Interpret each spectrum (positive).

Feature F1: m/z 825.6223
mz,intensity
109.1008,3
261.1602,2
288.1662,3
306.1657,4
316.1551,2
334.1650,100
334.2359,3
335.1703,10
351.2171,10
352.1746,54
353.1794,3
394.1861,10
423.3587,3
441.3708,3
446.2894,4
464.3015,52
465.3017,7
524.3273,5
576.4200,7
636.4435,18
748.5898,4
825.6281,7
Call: Unassigned. It comes off at 17.3 min.

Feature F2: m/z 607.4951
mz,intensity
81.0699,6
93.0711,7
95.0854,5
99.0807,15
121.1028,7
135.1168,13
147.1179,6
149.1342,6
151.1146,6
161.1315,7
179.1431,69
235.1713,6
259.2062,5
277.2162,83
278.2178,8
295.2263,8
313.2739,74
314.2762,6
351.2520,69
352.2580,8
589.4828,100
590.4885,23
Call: Best ion formula, uncertain: C37H67O6+. It comes off at 17.3 min.
Fragment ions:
- 81.0699: C6H9+
- 95.0854: C7H11+
- 99.0807: C6H11O+
- 179.1431: C12H19O+
- 259.2062: C18H27O+
- 277.2162: C18H29O2+
- 295.2263: C18H31O3+
- 313.2739: C19H37O3+
- 351.2520: C21H35O4+
- 589.4828: C37H65O5+ (H2O lost)

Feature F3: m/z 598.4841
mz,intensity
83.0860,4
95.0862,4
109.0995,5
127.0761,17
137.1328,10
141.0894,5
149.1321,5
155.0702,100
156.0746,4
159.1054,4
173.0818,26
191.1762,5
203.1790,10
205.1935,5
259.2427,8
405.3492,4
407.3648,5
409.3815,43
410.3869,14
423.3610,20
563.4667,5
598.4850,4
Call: Ion C38H64NO4+, likely [M+NH4]+ of C38H60O4; structure open. It comes off at 17.4 min.
Fragment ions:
- 83.0860: C6H11+
- 95.0862: C7H11+
- 127.0761: C7H11O2+
- 137.1328: C10H17+
- 155.0702: C8H11O3+
- 173.0818: C8H13O4+
- 259.2427: C19H31+
- 405.3492: C30H45+ (C8H19NO4 lost)
- 407.3648: C30H47+ (C8H17NO4 lost)
- 409.3815: C30H49+ (C8H15NO4 lost)
- 423.3610: C30H47O+ (C8H17NO3 lost)
- 598.4850: C38H64NO4+ (precursor)

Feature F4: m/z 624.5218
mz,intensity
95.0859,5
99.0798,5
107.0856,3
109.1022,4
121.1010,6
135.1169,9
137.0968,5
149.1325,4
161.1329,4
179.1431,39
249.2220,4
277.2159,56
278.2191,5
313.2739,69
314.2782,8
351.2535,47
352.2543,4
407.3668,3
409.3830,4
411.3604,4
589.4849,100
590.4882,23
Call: Ion C37H70NO6+, likely [M+NH4]+ of C37H66O6; structure open. Class: Glycerolipids. It comes off at 17.3 min.
Fragment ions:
- 95.0859: C7H11+
- 99.0798: C6H11O+
- 109.1022: C8H13+
- 137.0968: C9H13O+
- 179.1431: C12H19O+
- 277.2159: C18H29O2+
- 313.2739: C19H37O3+
- 351.2535: C21H35O4+
- 589.4849: C37H65O5+ (H2O + NH3 lost)

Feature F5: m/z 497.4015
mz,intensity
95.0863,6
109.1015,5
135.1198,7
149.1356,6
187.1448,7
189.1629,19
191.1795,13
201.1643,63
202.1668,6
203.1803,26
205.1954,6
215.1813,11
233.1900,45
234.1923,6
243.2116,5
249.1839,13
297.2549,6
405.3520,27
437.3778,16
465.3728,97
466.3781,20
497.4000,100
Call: Ion C33H53O3+; neutral C33H52O3, RDBE 8; structure open. It comes off at 17.5 min.
Fragment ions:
- 95.0863: C7H11+
- 109.1015: C8H13+
- 201.1643: C15H21+
- 205.1954: C15H25+
- 233.1900: C16H25O+
- 243.2116: C18H27+
- 249.1839: C16H25O2+
- 405.3520: C30H45+ (C3H8O3 lost)
- 437.3778: C31H49O+ (C2H4O2 lost)
- 465.3728: C32H49O2+ (CH4O lost)
- 497.4000: C33H53O3+ (precursor)

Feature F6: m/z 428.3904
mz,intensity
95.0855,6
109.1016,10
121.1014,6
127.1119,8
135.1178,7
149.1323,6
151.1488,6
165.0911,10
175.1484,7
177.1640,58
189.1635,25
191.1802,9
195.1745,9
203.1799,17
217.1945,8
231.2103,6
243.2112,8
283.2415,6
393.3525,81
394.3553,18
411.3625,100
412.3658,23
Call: Ion formula C29H50NO+; adduct and structure open. It comes off at 16.9 min.
Fragment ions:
- 95.0855: C7H11+
- 109.1016: C8H13+
- 127.1119: C8H15O+
- 151.1488: C11H19+
- 177.1640: C13H21+
- 195.1745: C13H23O+
- 217.1945: C16H25+
- 231.2103: C17H27+ (C12H23NO lost)
- 243.2112: C18H27+ (C11H23NO lost)
- 283.2415: C21H31+ (C8H19NO lost)
- 393.3525: C29H45+ (H2O + NH3 lost)
- 411.3625: C29H47O+ (NH3 lost)

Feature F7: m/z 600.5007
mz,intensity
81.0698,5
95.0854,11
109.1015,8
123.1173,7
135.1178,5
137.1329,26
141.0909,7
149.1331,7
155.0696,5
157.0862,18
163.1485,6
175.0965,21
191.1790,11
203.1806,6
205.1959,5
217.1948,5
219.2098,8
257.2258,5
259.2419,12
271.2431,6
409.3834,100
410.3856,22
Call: Ion C38H66NO4+, likely [M+NH4]+ of C38H62O4; structure open. Class: Prenol lipids. It comes off at 17.9 min.
Fragment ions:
- 81.0698: C6H9+
- 95.0854: C7H11+
- 109.1015: C8H13+
- 137.1329: C10H17+
- 141.0909: C8H13O2+
- 155.0696: C8H11O3+
- 157.0862: C8H13O3+
- 175.0965: C8H15O4+
- 205.1959: C15H25+
- 217.1948: C16H25+
- 219.2098: C16H27+
- 257.2258: C19H29+
- 259.2419: C19H31+
- 271.2431: C20H31+
- 409.3834: C30H49+ (C8H17NO4 lost)

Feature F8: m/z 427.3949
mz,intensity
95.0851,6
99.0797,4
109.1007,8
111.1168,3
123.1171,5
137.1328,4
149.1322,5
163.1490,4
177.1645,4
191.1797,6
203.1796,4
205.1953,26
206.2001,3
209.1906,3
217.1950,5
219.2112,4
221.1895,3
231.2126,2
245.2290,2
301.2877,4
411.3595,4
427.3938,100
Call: Ion C30H51O+, likely [M+H]+ of C30H50O; structure open. It comes off at 17.5 min.
Fragment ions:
- 95.0851: C7H11+
- 99.0797: C6H11O+
- 109.1007: C8H13+
- 111.1168: C8H15+
- 137.1328: C10H17+
- 177.1645: C13H21+
- 205.1953: C15H25+
- 209.1906: C14H25O+
- 217.1950: C16H25+
- 219.2112: C16H27+
- 221.1895: C15H25O+
- 301.2877: C22H37+ (C8H14O lost)
- 427.3938: C30H51O+ (precursor)

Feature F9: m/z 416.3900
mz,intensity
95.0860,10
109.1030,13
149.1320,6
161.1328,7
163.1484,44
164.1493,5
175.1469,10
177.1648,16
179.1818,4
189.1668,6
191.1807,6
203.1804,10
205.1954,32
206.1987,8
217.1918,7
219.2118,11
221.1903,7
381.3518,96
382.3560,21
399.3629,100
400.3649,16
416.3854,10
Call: Ion formula C28H50NO+; adduct and structure open. It comes off at 16.9 min.
Fragment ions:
- 95.0860: C7H11+
- 177.1648: C13H21+
- 205.1954: C15H25+
- 219.2118: C16H27+ (C12H23NO lost)
- 221.1903: C15H25O+ (C13H25N lost)
- 381.3518: C28H45+ (H2O + NH3 lost)
- 399.3629: C28H47O+ (NH3 lost)
- 416.3854: C28H50NO+ (precursor)

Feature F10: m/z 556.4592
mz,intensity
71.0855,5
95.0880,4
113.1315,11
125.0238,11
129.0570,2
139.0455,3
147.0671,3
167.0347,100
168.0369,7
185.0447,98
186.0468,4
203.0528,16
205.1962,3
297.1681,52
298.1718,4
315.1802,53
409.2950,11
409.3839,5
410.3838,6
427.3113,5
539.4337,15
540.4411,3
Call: Ion C32H62NO6+, likely [M+NH4]+ of C32H58O6; structure open. Class: Fatty Acyls. It comes off at 17.7 min.
Fragment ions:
- 71.0855: C5H11+
- 113.1315: C8H17+
- 125.0238: C6H5O3+
- 167.0347: C8H7O4+
- 185.0447: C8H9O5+
- 297.1681: C16H25O5+
- 315.1802: C16H27O6+
- 409.3839: C30H49+ (C2H13NO6 lost)
- 539.4337: C32H59O6+ (NH3 lost)

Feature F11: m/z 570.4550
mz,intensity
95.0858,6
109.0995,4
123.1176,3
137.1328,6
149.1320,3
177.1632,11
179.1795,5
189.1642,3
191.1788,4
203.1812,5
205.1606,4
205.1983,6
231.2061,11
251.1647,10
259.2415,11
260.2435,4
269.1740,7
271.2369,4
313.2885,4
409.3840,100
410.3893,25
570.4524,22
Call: Ion formula C36H60NO4+; adduct and structure open. Class: Prenol lipids. It comes off at 17.7 min.
Fragment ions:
- 95.0858: C7H11+
- 137.1328: C10H17+
- 177.1632: C13H21+
- 179.1795: C13H23+
- 251.1647: C15H23O3+
- 259.2415: C19H31+
- 269.1740: C15H25O4+
- 313.2885: C23H37+
- 409.3840: C30H49+ (C6H11NO4 lost)
- 570.4524: C36H60NO4+ (precursor)

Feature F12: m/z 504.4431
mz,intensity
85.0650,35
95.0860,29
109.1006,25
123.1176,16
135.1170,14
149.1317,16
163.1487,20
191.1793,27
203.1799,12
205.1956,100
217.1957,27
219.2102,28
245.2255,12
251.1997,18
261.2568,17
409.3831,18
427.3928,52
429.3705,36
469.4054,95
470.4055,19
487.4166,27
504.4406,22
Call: Ion C32H58NO3+, likely [M+NH4]+ of C32H54O3; structure open. It comes off at 17.1 min.
Fragment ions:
- 85.0650: C5H9O+
- 95.0860: C7H11+
- 109.1006: C8H13+
- 205.1956: C15H25+
- 217.1957: C16H25+
- 219.2102: C16H27+
- 245.2255: C18H29+
- 251.1997: C16H27O2+
- 261.2568: C19H33+
- 409.3831: C30H49+ (C2H9NO3 lost)
- 427.3928: C30H51O+ (C2H7NO2 lost)
- 429.3705: C29H49O2+ (C3H9NO lost)
- 469.4054: C32H53O2+ (H2O + NH3 lost)
- 487.4166: C32H55O3+ (NH3 lost)
- 504.4406: C32H58NO3+ (precursor)

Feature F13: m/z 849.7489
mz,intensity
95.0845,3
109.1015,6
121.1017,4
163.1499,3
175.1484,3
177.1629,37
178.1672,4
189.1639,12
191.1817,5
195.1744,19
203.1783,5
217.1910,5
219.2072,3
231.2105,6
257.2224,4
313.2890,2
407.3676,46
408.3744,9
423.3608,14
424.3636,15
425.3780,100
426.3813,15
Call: No annotation. It comes off at 17.6 min.

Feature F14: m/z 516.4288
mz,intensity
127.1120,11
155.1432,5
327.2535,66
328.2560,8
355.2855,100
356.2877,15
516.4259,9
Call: Ion C29H58NO6+, likely [M+NH4]+ of C29H54O6; structure open. Class: Glycerolipids. It comes off at 17.2 min.
Fragment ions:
- 127.1120: C8H15O+
- 155.1432: C10H19O+
- 327.2535: C19H35O4+ (C10H23NO2 lost)
- 355.2855: C21H39O4+ (C8H19NO2 lost)
- 516.4259: C29H58NO6+ (precursor)

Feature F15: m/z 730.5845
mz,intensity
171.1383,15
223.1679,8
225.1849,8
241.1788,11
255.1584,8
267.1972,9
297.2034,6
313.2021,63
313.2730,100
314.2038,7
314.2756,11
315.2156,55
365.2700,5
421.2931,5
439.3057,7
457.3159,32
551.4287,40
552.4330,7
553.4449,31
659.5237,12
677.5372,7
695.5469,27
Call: Ion C41H80NO9+, likely [M+NH4]+ of C41H76O9; structure open. It comes off at 17.1 min.
Fragment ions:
- 171.1383: C10H19O2+
- 223.1679: C14H23O2+
- 225.1849: C14H25O2+
- 241.1788: C14H25O3+
- 255.1584: C14H23O4+
- 313.2021: C17H29O5+
- 313.2730: C19H37O3+
- 315.2156: C17H31O5+
- 365.2700: C22H37O4+
- 457.3159: C25H45O7+
- 553.4449: C33H61O6+ (C8H19NO3 lost)
- 659.5237: C41H71O6+ (H9NO3 lost)
- 677.5372: C41H73O7+ (2 H2O + NH3 lost)
- 695.5469: C41H75O8+ (H2O + NH3 lost)

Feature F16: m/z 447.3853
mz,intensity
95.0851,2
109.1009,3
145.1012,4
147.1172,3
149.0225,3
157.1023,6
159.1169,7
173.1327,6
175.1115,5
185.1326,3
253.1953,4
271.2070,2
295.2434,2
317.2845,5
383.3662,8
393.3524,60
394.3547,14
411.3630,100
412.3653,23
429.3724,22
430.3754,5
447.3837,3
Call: Level 3: related to the [M+H]+ ion of cholestan-6-oxo-3,5-diol (LMST01010126), CC(C)CCCC(C)C1CCC2C3CC(=O)C4(O)CC(O)CCC4(C)C3CCC12C, with +C2H4 (+28.0313 Da). Formula C29H50O3, [M+H]+. The scaffold is a hypothesis. It comes off at 17.4 min.
Fragment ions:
- 95.0851: C7H11+
- 109.1009: C8H13+
- 145.1012: C11H13+
- 147.1172: C11H15+
- 159.1169: C12H15+
- 173.1327: C13H17+
- 175.1115: C12H15O+
- 185.1326: C14H17+
- 383.3662: C28H47+ (CH2O2 + H2O lost)
- 393.3524: C29H45+ (3 H2O lost)
- 411.3630: C29H47O+ (2 H2O lost)
- 429.3724: C29H49O2+ (H2O lost)
- 447.3837: C29H51O3+ (precursor)

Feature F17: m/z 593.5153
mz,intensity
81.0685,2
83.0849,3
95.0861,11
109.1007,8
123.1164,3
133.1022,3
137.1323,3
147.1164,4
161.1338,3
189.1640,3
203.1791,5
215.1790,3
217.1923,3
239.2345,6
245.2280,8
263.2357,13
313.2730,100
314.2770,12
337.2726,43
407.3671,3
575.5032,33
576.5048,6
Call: Ion C37H69O5+, likely [M+H]+ of C37H68O5; structure open. Class: Glycerolipids. It comes off at 17.7 min.
Fragment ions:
- 95.0861: C7H11+
- 109.1007: C8H13+
- 263.2357: C18H31O+
- 313.2730: C19H37O3+
- 337.2726: C21H37O3+
- 575.5032: C37H67O4+ (H2O lost)

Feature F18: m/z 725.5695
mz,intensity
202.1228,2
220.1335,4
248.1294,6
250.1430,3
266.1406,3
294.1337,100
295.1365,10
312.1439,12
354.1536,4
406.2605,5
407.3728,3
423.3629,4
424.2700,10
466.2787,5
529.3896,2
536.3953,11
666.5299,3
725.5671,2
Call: Unassigned. It comes off at 17.4 min.

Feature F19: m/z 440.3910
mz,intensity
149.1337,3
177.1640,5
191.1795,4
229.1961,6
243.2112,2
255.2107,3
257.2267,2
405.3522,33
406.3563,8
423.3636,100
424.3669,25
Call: Ion formula C30H50NO+; adduct and structure open. It comes off at 17.1 min.
Fragment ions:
- 177.1640: C13H21+
- 229.1961: C17H25+
- 405.3522: C30H45+ (H2O + NH3 lost)
- 423.3636: C30H47O+ (NH3 lost)

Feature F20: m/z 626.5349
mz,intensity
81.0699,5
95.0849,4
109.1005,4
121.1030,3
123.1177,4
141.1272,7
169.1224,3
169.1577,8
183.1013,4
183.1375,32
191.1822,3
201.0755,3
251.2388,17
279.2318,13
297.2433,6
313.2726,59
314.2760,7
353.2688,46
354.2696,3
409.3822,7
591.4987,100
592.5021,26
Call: Best ion formula, uncertain: C37H72NO6+. It comes off at 17.9 min.
Fragment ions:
- 81.0699: C6H9+
- 95.0849: C7H11+
- 141.1272: C9H17O+
- 169.1577: C11H21O+
- 183.1013: C10H15O3+
- 183.1375: C11H19O2+
- 279.2318: C18H31O2+
- 297.2433: C18H33O3+
- 313.2726: C19H37O3+
- 353.2688: C21H37O4+
- 591.4987: C37H67O5+ (H2O + NH3 lost)

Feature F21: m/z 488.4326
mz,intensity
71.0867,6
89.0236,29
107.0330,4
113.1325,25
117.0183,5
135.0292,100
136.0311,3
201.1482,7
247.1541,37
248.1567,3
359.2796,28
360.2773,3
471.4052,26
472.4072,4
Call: Ion C28H58NO5+, likely [M+NH4]+ of C28H54O5; structure open. It comes off at 17.7 min.
Fragment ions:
- 89.0236: C3H5O3+
- 113.1325: C8H17+
- 117.0183: C4H5O4+
- 135.0292: C4H7O5+
- 201.1482: C11H21O3+
- 247.1541: C12H23O5+
- 359.2796: C20H39O5+ (C8H19N lost)
- 471.4052: C28H55O5+ (NH3 lost)

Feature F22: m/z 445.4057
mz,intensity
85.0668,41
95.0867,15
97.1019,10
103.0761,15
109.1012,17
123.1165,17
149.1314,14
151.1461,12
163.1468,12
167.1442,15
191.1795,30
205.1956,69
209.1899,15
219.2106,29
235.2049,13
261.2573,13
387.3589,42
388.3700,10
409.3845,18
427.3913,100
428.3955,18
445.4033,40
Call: Ion formula C30H53O2+; adduct and structure open. It comes off at 17.5 min.
Fragment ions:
- 97.1019: C7H13+
- 103.0761: C5H11O2+
- 109.1012: C8H13+
- 205.1956: C15H25+
- 209.1899: C14H25O+
- 219.2106: C16H27+
- 235.2049: C16H27O+
- 261.2573: C19H33+ (C11H20O2 lost)
- 409.3845: C30H49+ (2 H2O lost)
- 427.3913: C30H51O+ (H2O lost)
- 445.4033: C30H53O2+ (precursor)

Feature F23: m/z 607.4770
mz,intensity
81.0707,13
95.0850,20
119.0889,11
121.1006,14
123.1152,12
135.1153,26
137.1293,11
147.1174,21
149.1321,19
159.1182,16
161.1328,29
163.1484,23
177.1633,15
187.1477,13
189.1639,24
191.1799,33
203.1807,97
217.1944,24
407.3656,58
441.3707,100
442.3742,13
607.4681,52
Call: Ion formula C40H63O4+; adduct and structure open. Class: Prenol lipids. It comes off at 17.6 min.
Fragment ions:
- 81.0707: C6H9+
- 95.0850: C7H11+
- 147.1174: C11H15+
- 177.1633: C13H21+
- 187.1477: C14H19+
- 217.1944: C16H25+
- 407.3656: C30H47+
- 441.3707: C30H49O2+ (C10H14O2 lost)
- 607.4681: C40H63O4+ (precursor)

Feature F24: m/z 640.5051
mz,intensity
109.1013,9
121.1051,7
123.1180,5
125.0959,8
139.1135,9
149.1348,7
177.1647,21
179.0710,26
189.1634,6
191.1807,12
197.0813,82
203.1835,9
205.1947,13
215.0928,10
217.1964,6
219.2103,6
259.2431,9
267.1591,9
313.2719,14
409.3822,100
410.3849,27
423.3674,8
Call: Unassigned. It comes off at 17.7 min.

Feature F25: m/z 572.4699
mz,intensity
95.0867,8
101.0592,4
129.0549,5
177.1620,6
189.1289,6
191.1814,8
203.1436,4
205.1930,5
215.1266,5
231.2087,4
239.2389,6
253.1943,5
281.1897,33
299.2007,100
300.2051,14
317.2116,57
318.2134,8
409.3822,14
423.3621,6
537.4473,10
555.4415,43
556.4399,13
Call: Ion formula C36H62NO4+; adduct and structure open. It comes off at 17.1 min.
Fragment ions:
- 101.0592: C5H9O2+
- 129.0549: C6H9O3+
- 203.1436: C14H19O+
- 215.1266: C11H19O4+
- 253.1943: C19H25+
- 281.1897: C20H25O+
- 299.2007: C20H27O2+
- 317.2116: C20H29O3+
- 409.3822: C30H49+ (C6H13NO4 lost)
- 423.3621: C30H47O+ (C6H15NO3 lost)
- 555.4415: C36H59O4+ (NH3 lost)

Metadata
Source given for the study: eudicotyledons
Instrument: Maxis II q-TOF
Preparation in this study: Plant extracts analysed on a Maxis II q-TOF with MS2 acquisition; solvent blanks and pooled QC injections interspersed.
Project: Various plant parts
